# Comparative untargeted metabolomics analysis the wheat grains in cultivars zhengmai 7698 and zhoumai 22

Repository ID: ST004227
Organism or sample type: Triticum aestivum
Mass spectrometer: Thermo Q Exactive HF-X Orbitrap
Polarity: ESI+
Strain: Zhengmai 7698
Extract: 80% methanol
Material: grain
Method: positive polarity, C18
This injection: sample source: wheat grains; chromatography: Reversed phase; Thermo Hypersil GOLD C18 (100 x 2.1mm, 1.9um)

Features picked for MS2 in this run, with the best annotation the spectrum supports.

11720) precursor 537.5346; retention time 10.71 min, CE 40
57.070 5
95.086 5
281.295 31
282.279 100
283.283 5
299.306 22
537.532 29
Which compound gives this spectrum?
C34H69N2O2+; most likely C34H68N2O2 as [M+H]+. No structure assigned. Class: Fatty Acyls.
Ranked candidates for C34H68N2O2 [M+H]+: N-[2-(hexadecanoylamino)ethyl]hexadecanamide, CCCCCCCCCCCCCCCC(=O)NCCNC(=O)CCCCCCCCCCCCCCC, p=59%; 2-hexyl-N-[2-(2-hexyldecanoylamino)ethyl]decanamide, CCCCCCCCC(CCCCCC)C(=O)NCCNC(=O)C(CCCCCC)CCCCCCCC, p=4%; other, p=37%
Fragment ions: m/z 57.070 C4H9+; m/z 95.086 C7H11+; m/z 281.295 C18H37N2+; m/z 282.279 C18H36NO+; m/z 299.306 C18H39N2O+; m/z 537.532 C34H69N2O2+ precursor

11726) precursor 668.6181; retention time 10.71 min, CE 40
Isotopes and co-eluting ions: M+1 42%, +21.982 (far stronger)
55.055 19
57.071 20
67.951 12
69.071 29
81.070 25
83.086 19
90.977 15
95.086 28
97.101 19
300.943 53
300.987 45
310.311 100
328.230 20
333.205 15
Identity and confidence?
The ion is C41H82NO5+.
Fragment ions: m/z 55.055 C4H7+; m/z 57.071 C4H9+; m/z 69.071 C5H9+; m/z 81.070 C6H9+; m/z 83.086 C6H11+; m/z 95.086 C7H11+; m/z 97.101 C7H13+; m/z 310.311 C20H40NO+

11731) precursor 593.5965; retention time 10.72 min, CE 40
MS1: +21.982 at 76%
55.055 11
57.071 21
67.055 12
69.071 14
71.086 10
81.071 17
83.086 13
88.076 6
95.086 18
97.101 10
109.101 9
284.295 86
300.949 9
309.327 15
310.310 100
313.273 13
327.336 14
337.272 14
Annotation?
C38H77N2O2+; most likely C38H76N2O2 as [M+H]+. No structure assigned.
Fragment ions: m/z 55.055 C4H7+; m/z 57.071 C4H9+; m/z 67.055 C5H7+; m/z 69.071 C5H9+; m/z 71.086 C5H11+; m/z 81.071 C6H9+; m/z 83.086 C6H11+; m/z 88.076 C4H10NO+; m/z 95.086 C7H11+; m/z 97.101 C7H13+; m/z 109.101 C8H13+; m/z 284.295 C18H38NO+; m/z 309.327 C20H41N2+; m/z 310.310 C20H40NO+

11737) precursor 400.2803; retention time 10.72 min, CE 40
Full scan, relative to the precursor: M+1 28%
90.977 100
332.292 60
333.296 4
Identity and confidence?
Unknown.

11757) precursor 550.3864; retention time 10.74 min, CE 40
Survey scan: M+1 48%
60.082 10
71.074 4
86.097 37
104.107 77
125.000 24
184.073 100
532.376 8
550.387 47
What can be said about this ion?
lysophosphatidylcholine; LPC 20:1; C28H56NO7P; [M+H]+.
Fragment ions: m/z 60.082 C3H10N+; m/z 86.097 C5H12N+; m/z 104.107 C5H14NO+; m/z 125.000 C2H6O4P+; m/z 184.073 C5H15NO4P+; m/z 532.376 C28H55NO6P+ (H2O lost); m/z 550.387 C28H57NO7P+ precursor

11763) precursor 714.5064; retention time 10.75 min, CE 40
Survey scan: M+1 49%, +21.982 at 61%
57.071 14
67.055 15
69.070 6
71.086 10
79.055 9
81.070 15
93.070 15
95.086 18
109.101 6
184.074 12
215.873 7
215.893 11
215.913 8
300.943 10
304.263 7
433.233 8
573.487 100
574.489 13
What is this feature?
The ion is C39H73NO8P+. Class: Glycerophospholipids.
Fragment ions: m/z 57.071 C4H9+; m/z 67.055 C5H7+; m/z 69.070 C5H9+; m/z 71.086 C5H11+; m/z 79.055 C6H7+; m/z 81.070 C6H9+; m/z 93.070 C7H9+; m/z 95.086 C7H11+; m/z 109.101 C8H13+; m/z 184.074 C5H15NO4P+; m/z 573.487 C37H65O4+

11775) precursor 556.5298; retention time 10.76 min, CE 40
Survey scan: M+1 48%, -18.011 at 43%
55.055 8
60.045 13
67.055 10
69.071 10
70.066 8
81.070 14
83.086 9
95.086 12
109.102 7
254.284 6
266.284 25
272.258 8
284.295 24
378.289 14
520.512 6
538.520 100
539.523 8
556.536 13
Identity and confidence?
C34H70NO4+; most likely C34H69NO4 as [M+H]+. No structure assigned.
Fragment ions: m/z 55.055 C4H7+; m/z 60.045 C2H6NO+; m/z 67.055 C5H7+; m/z 69.071 C5H9+; m/z 70.066 C4H8N+; m/z 81.070 C6H9+; m/z 83.086 C6H11+; m/z 95.086 C7H11+; m/z 109.102 C8H13+; m/z 254.284 C17H36N+; m/z 266.284 C18H36N+; m/z 284.295 C18H38NO+; m/z 520.512 C34H66NO2+ (2 H2O lost); m/z 538.520 C34H68NO3+ (H2O lost); m/z 556.536 C34H70NO4+ precursor

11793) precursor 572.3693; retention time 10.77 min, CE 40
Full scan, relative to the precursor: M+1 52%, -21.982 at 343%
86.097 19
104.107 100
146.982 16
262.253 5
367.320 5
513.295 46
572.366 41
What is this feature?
C28H56NNaO7P+; most likely C28H56NO7P as [M+Na]+. No structure assigned. Class: Glycerophospholipids.
Fragment ions: m/z 86.097 C5H12N+; m/z 104.107 C5H14NO+; m/z 146.982 C2H5NaO4P+; m/z 262.253 C18H32N+; m/z 513.295 C25H47NaO7P+ (C3H9N lost); m/z 572.366 C28H56NNaO7P+ precursor

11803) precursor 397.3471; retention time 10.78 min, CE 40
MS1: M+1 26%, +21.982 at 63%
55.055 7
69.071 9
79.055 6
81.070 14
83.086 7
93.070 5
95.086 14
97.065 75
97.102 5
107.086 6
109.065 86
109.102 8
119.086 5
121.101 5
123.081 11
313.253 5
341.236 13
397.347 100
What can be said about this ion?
C28H45O+; most likely C28H44O as [M+H]+. No structure assigned.
Ranked candidates for C28H44O [M+H]+: Ergosta-4,24(28)-dien-3-one, C=C(CCC(C)C1CCC2C3CCC4=CC(=O)CCC4(C)C3CCC12C)C(C)C, p=30%; CCC(C=CCC1CCC2C3CCC4=CC(=O)CCC4(C)C3CCC12C)C(C)C, p=4%; other, p=66%
Fragment ions: m/z 55.055 C4H7+; m/z 69.071 C5H9+; m/z 79.055 C6H7+; m/z 81.070 C6H9+; m/z 83.086 C6H11+; m/z 93.070 C7H9+; m/z 95.086 C7H11+; m/z 97.065 C6H9O+; m/z 97.102 C7H13+; m/z 107.086 C8H11+; m/z 109.065 C7H9O+; m/z 109.102 C8H13+; m/z 119.086 C9H11+; m/z 121.101 C9H13+; m/z 123.081 C8H11O+; m/z 313.253 C22H33O+ (C6H12 lost); m/z 397.347 C28H45O+ precursor

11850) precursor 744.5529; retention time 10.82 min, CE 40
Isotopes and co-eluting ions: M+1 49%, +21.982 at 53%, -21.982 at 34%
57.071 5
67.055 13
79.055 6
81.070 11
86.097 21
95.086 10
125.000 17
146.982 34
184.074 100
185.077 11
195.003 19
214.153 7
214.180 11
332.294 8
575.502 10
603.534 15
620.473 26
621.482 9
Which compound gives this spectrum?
The ion is C41H79NO8P+.
Fragment ions: m/z 57.071 C4H9+; m/z 67.055 C5H7+; m/z 79.055 C6H7+; m/z 81.070 C6H9+; m/z 86.097 C5H12N+; m/z 95.086 C7H11+; m/z 125.000 C2H6O4P+; m/z 184.074 C5H15NO4P+; m/z 603.534 C39H71O4+

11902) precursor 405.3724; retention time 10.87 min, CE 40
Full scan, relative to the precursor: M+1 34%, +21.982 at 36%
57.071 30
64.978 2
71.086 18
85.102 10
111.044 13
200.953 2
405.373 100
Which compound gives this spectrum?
The ion is C27H49O2+.
Fragment ions: m/z 57.071 C4H9+; m/z 71.086 C5H11+; m/z 85.102 C6H13+; m/z 111.044 C6H7O2+; m/z 405.373 C27H49O2+ precursor

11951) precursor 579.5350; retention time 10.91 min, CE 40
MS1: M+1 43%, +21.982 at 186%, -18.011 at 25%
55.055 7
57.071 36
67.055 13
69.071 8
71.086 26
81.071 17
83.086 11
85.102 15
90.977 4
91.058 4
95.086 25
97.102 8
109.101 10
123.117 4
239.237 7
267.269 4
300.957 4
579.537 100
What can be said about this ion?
The ion is C37H71O4+.
Fragment ions: m/z 55.055 C4H7+; m/z 57.071 C4H9+; m/z 67.055 C5H7+; m/z 69.071 C5H9+; m/z 71.086 C5H11+; m/z 81.071 C6H9+; m/z 83.086 C6H11+; m/z 85.102 C6H13+; m/z 95.086 C7H11+; m/z 97.102 C7H13+; m/z 109.101 C8H13+; m/z 123.117 C9H15+; m/z 239.237 C16H31O+; m/z 267.269 C18H35O+; m/z 579.537 C37H71O4+ precursor

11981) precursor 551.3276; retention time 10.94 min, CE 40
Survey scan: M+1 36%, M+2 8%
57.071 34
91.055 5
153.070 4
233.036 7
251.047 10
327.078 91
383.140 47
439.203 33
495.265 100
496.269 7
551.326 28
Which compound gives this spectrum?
The ion is C34H48O4P+.
Fragment ions: m/z 57.071 C4H9+; m/z 91.055 C7H7+; m/z 153.070 C12H9+; m/z 233.036 C12H10O3P+; m/z 251.047 C12H12O4P+; m/z 327.078 C18H16O4P+; m/z 383.140 C22H24O4P+; m/z 439.203 C26H32O4P+; m/z 495.265 C30H40O4P+ (C4H8 lost); m/z 551.326 C34H48O4P+ precursor

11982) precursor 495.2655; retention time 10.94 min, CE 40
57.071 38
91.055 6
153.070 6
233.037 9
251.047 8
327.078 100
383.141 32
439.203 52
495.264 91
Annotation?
[M+H]+ of Tris(tert-butylphenyl) phosphate (C30H39O4P); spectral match. C(C)(C)(C)c1ccccc1OP(=O)(Oc1ccccc1C(C)(C)C)Oc1ccccc1C(C)(C)C May be an in-source fragment of 11981.
Fragment ions: m/z 57.071 C4H9+ from *C(C)(C)C; m/z 153.070 C12H9+; m/z 233.037 C12H10O3P+; m/z 327.078 C18H16O4P+; m/z 383.141 C22H24O4P+; m/z 439.203 C26H32O4P+ (C4H8 lost); m/z 495.264 C30H40O4P+ precursor

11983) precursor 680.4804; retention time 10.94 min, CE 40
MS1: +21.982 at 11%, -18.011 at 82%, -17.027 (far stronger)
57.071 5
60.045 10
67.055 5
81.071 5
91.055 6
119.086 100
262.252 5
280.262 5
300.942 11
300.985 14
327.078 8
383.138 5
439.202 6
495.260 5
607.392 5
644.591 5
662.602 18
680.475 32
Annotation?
The ion is C42H67NO4P+. This ion alone may not settle the call.
Fragment ions: m/z 57.071 C4H9+; m/z 67.055 C5H7+; m/z 81.071 C6H9+; m/z 91.055 C7H7+; m/z 119.086 C9H11+; m/z 327.078 C18H16O4P+; m/z 607.392 C38H56O4P+ (C4H11N lost); m/z 680.475 C42H67NO4P+ precursor

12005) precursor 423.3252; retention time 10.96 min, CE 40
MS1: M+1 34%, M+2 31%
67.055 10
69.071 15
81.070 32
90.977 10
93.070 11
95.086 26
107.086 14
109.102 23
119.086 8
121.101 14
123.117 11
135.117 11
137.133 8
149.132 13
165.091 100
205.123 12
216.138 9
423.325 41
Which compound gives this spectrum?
The ion is C29H43O2+.
Ranked candidates: Vatiquinone, CC(C)=CCCC(C)=CCCC(C)=CCCC(C)(O)CCC1=C(C)C(=O)C(C)=C(C)C1=O as [M+H-H2O]+, p=30%; CC(C)=CCCC(C)=CC=CC(C)=CCCC1(C)CCc2c(C)c(O)c(C)c(C)c2O1 as [M+H]+, p=10%; other, p=60%
Fragment ions: m/z 67.055 C5H7+; m/z 69.071 C5H9+; m/z 81.070 C6H9+; m/z 93.070 C7H9+; m/z 95.086 C7H11+; m/z 107.086 C8H11+; m/z 109.102 C8H13+; m/z 119.086 C9H11+; m/z 121.101 C9H13+; m/z 123.117 C9H15+; m/z 135.117 C10H15+; m/z 137.133 C10H17+; m/z 149.132 C11H17+; m/z 165.091 C10H13O2+; m/z 205.123 C13H17O2+; m/z 423.325 C29H43O2+ precursor

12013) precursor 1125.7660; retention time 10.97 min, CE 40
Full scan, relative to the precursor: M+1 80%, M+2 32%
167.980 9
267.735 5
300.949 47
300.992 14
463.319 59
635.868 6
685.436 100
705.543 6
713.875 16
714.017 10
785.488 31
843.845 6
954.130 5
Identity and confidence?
No confident match or formula.

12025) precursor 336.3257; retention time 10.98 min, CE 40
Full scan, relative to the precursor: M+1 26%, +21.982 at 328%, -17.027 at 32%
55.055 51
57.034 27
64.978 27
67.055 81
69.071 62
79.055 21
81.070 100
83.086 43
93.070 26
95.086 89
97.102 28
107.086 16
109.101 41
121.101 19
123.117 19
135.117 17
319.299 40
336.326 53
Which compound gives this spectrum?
The ion is C22H42NO+.
Fragment ions: m/z 55.055 C4H7+; m/z 57.034 C3H5O+; m/z 67.055 C5H7+; m/z 69.071 C5H9+; m/z 79.055 C6H7+; m/z 81.070 C6H9+; m/z 83.086 C6H11+; m/z 93.070 C7H9+; m/z 95.086 C7H11+; m/z 97.102 C7H13+; m/z 107.086 C8H11+; m/z 109.101 C8H13+; m/z 121.101 C9H13+; m/z 123.117 C9H15+; m/z 135.117 C10H15+; m/z 319.299 C22H39O+ (NH3 lost); m/z 336.326 C22H42NO+ precursor

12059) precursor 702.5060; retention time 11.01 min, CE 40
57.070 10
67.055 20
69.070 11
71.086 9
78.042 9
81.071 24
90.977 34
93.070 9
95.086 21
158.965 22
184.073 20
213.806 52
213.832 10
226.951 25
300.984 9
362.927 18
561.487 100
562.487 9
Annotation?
The ion is C38H73NO8P+.
Fragment ions: m/z 57.070 C4H9+; m/z 67.055 C5H7+; m/z 69.070 C5H9+; m/z 71.086 C5H11+; m/z 81.071 C6H9+; m/z 93.070 C7H9+; m/z 95.086 C7H11+; m/z 184.073 C9H12O4+•; m/z 561.487 C36H65O4+; m/z 562.487 C35H64NO4+

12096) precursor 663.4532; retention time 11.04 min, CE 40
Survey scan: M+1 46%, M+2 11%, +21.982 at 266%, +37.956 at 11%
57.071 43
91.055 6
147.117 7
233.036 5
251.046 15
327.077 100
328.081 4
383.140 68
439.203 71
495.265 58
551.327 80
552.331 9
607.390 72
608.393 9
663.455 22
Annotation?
Level 3: C42H63O4P | [M+H]+ | Tris(2,4-di-tert-butylphenyl)phosphate or isomer | CC(C)(C)c1ccc(OP(=O)(Oc2ccc(C(C)(C)C)cc2C(C)(C)C)Oc2ccc(C(C)(C)C)cc2C(C)(C)C)c(C(C)(C)C)c1.
Fragment ions: m/z 327.077 C18H16O4P+; m/z 383.140 C22H24O4P+; m/z 439.203 C26H32O4P+; m/z 495.265 C30H40O4P+; m/z 551.327 C34H48O4P+; m/z 607.390 C38H56O4P+ (C4H8 lost); m/z 663.455 C42H64O4P+ precursor

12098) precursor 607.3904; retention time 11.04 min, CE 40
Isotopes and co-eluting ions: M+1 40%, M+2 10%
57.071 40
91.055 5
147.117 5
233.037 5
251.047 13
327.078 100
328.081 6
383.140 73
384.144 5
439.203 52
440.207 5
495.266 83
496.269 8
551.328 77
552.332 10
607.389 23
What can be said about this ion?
C38H56O4P+; most likely C38H55O4P as [M+H]+. No structure assigned.
Ranked candidates for C38H55O4P [M+H]+: CC(C)(C)c1ccc(OP(=O)(Oc2ccc(C(C)(C)C)cc2C(C)(C)C)Oc2ccc(C(C)(C)C)cc2C(C)(C)C)cc1 (in silico), p=15%; (2-tert-butylphenyl) bis(2,4-ditert-butylphenyl) phosphate, CC(C)(C)c1ccc(OP(=O)(Oc2ccccc2C(C)(C)C)Oc2ccc(C(C)(C)C)cc2C(C)(C)C)c(C(C)(C)C)c1, p=14%; other, p=71%
Fragment ions: m/z 57.071 C4H9+; m/z 91.055 C7H7+; m/z 147.117 C11H15+; m/z 233.037 C12H10O3P+; m/z 251.047 C12H12O4P+; m/z 327.078 C18H16O4P+; m/z 383.140 C22H24O4P+; m/z 439.203 C26H32O4P+; m/z 495.266 C30H40O4P+; m/z 551.328 C34H48O4P+ (C4H8 lost); m/z 607.389 C38H56O4P+ precursor

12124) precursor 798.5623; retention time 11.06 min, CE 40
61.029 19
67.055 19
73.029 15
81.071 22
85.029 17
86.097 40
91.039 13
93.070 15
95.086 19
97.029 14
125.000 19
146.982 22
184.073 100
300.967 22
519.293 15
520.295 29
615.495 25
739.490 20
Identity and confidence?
The ion is C42H82NNaO9P+. This ion alone may not settle the call.
Fragment ions: m/z 61.029 C2H5O2+; m/z 67.055 C5H7+; m/z 73.029 C3H5O2+; m/z 81.071 C6H9+; m/z 85.029 C4H5O2+; m/z 86.097 C5H12N+; m/z 91.039 C3H7O3+; m/z 93.070 C7H9+; m/z 95.086 C7H11+; m/z 97.029 C5H5O2+; m/z 146.982 C2H5NaO4P+; m/z 615.495 C37H68NaO5+; m/z 739.490 C39H73NaO9P+ (C3H9N lost)

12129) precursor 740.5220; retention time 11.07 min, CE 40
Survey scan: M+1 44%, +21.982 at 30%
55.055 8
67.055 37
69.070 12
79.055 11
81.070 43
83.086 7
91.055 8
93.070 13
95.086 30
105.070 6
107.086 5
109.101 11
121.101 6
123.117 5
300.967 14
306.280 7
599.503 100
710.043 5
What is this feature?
Lipid: PE 36:4 (C41H74NO8P, [M+H]+).
Fragment ions: m/z 55.055 C4H7+; m/z 67.055 C5H7+; m/z 69.070 C5H9+; m/z 79.055 C6H7+; m/z 81.070 C6H9+; m/z 83.086 C6H11+; m/z 91.055 C7H7+; m/z 93.070 C7H9+; m/z 95.086 C7H11+; m/z 105.070 C8H9+; m/z 107.086 C8H11+; m/z 109.101 C8H13+; m/z 121.101 C9H13+; m/z 123.117 C9H15+; m/z 306.280 C20H36NO+; m/z 599.503 C39H67O4+

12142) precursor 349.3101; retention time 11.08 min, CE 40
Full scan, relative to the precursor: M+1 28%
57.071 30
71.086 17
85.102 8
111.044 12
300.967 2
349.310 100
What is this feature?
The ion is C23H41O2+.
Fragment ions: m/z 57.071 C4H9+; m/z 71.086 C5H11+; m/z 85.102 C6H13+; m/z 111.044 C6H7O2+; m/z 349.310 C23H41O2+ precursor

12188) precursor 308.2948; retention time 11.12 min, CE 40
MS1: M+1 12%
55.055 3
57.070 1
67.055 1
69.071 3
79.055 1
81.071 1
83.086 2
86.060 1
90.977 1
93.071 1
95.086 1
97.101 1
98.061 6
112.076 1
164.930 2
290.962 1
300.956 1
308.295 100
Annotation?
Best ion formula, uncertain: C20H38NO+.
Fragment ions: m/z 55.055 C4H7+; m/z 57.070 C4H9+; m/z 67.055 C5H7+; m/z 69.071 C5H9+; m/z 79.055 C6H7+; m/z 81.071 C6H9+; m/z 83.086 C6H11+; m/z 86.060 C4H8NO+; m/z 93.071 C7H9+; m/z 95.086 C7H11+; m/z 97.101 C7H13+; m/z 98.061 C5H8NO+; m/z 112.076 C6H10NO+; m/z 308.295 C20H38NO+ precursor

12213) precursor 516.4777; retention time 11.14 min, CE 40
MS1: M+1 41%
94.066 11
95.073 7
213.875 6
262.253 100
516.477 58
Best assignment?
The ion is C34H62NO2+.
Fragment ions: m/z 94.066 C6H8N+; m/z 262.253 C18H32N+; m/z 516.477 C34H62NO2+ precursor

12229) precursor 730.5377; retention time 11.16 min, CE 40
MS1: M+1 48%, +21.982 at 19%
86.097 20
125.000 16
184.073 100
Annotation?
phosphatidylcholine; PC 32:2; C40H76NO8P; [M+H]+.
Fragment ions: m/z 86.097 C5H12N+; m/z 125.000 C2H6O4P+; m/z 184.073 C5H15NO4P+

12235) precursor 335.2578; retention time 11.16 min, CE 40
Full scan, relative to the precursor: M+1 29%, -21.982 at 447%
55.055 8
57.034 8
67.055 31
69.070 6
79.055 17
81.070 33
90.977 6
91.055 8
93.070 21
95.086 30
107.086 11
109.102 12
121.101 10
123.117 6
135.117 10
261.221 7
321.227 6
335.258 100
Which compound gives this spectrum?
The ion is C21H35O3+. May be an in-source fragment.
Fragment ions: m/z 55.055 C4H7+; m/z 57.034 C3H5O+; m/z 67.055 C5H7+; m/z 69.070 C5H9+; m/z 79.055 C6H7+; m/z 81.070 C6H9+; m/z 91.055 C7H7+; m/z 93.070 C7H9+; m/z 95.086 C7H11+; m/z 107.086 C8H11+; m/z 109.102 C8H13+; m/z 121.101 C9H13+; m/z 123.117 C9H15+; m/z 135.117 C10H15+; m/z 261.221 C18H29O+ (C3H6O2 lost); m/z 335.258 C21H35O3+ precursor

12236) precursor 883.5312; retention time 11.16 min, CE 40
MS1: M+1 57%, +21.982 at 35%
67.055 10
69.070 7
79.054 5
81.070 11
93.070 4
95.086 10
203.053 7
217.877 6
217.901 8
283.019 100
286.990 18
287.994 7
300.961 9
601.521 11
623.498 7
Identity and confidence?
Lipid PI 36:3 (C45H81O13P, [M+Na]+); chains and positions are not fixed.
Fragment ions: m/z 67.055 C5H7+; m/z 69.070 C5H9+; m/z 79.054 C6H7+; m/z 81.070 C6H9+; m/z 93.070 C7H9+; m/z 95.086 C7H11+; m/z 203.053 C6H12NaO6+; m/z 283.019 C6H13NaO9P+; m/z 601.521 C39H69O4+
